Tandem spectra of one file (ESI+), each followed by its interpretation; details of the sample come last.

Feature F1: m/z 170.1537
55.055:4 60.045:20[C2H6NO+] 69.070:38[C5H9+] 72.045:4 83.086:5[C6H11+] 89.071:4 93.057:3 111.117:15[C8H15+] 128.143:100[C8H18N+] 128.951:6 129.147:5 170.154:54[C10H20NO+ (precursor)]
What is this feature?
Composition C10H20NO+; not identified further. Estimated probability 1.00. Retention time: 11.8 min.

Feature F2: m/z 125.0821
83.061:8[C4H7N2+] 84.045:3 84.056:12[C3H6N3+] 84.946:2 102.956:2 125.082:100[C5H9N4+ (precursor)]
Identity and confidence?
Composition C5H9N4+; not identified further. Estimated probability 1.00. Retention time: 11.0 min.

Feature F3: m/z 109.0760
68.050:5[C4H6N+] 69.045:3[C3H5N2+] 93.045:1[C5H5N2+] 109.076:100[C6H9N2+ (precursor)]
Annotation?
Composition C6H9N2+; not identified further. Estimated probability 1.00. Retention time: 11.7 min.

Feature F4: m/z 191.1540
148.087:3 148.112:100[C10H14N+] 149.115:3 174.128:15[C12H16N+] 191.154:83[C12H19N2+ (precursor)]
Which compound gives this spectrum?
C12H19N2+; most likely C12H18N2 as [M+H]+. No structure assigned. Estimated probability 0.90. Retention time: 11.7 min.

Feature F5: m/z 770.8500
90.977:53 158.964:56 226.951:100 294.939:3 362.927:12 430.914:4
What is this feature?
Unknown. Retention time: 11.8 min.

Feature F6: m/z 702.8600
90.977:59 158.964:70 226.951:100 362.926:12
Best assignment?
No annotation. Retention time: 11.8 min.

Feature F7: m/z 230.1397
82.065:3[C5H8N+] 83.060:1[C4H7N2+] 107.060:3[C6H7N2+] 124.087:8[C6H10N3+] 148.087:17[C8H10N3+] 149.071:1 149.082:3[C7H9N4+] 172.087:2[C10H10N3+] 189.113:11[C10H13N4+] 190.098:1 213.113:7[C12H13N4+] 230.140:100[C12H16N5+ (precursor)]
Which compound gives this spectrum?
Composition C12H16N5+; not identified further. Likely class: Diazines. Estimated probability 1.00. Retention time: 11.8 min.

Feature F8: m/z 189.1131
62.938:1 66.034:1[C4H4N+] 107.060:10[C6H7N2+] 108.056:1[C5H6N3+] 132.055:1[C7H6N3+] 147.091:1[C9H11N2+] 148.087:15[C8H10N3+] 149.071:1 149.082:2[C7H9N4+] 172.087:10[C10H10N3+] 173.083:3[C9H9N4+] 189.113:100[C10H13N4+ (precursor)]
Annotation?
Composition C10H13N4+; not identified further. Possibly formed in the source. Estimated probability 1.00. Retention time: 11.8 min.

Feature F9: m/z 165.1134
66.034:5[C4H4N+] 83.060:71[C4H7N2+] 107.060:18[C6H7N2+] 123.091:8[C7H11N2+] 124.087:50[C6H10N3+] 125.071:4 125.082:14[C5H9N4+] 142.967:11 147.092:6 148.087:77[C8H10N3+] 149.080:4 165.114:100[C8H13N4+ (precursor)]
Annotation?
Composition C8H13N4+; not identified further. Estimated probability 1.00. Retention time: 11.8 min.

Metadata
Source: Rattus norvegicus
Mass spectrometer: Q Exactive
Preparation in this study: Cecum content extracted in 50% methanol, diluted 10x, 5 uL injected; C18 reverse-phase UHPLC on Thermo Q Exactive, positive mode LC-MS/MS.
Sample: setting: site NY; method: C18 reverse phase, positive mode, Q Exactive; material: cecum; extract: 50% MeOH
Title: CMI - SEED - Cecum Metabolomics
Keywords: rat, cecum, SEED, CMI
Repository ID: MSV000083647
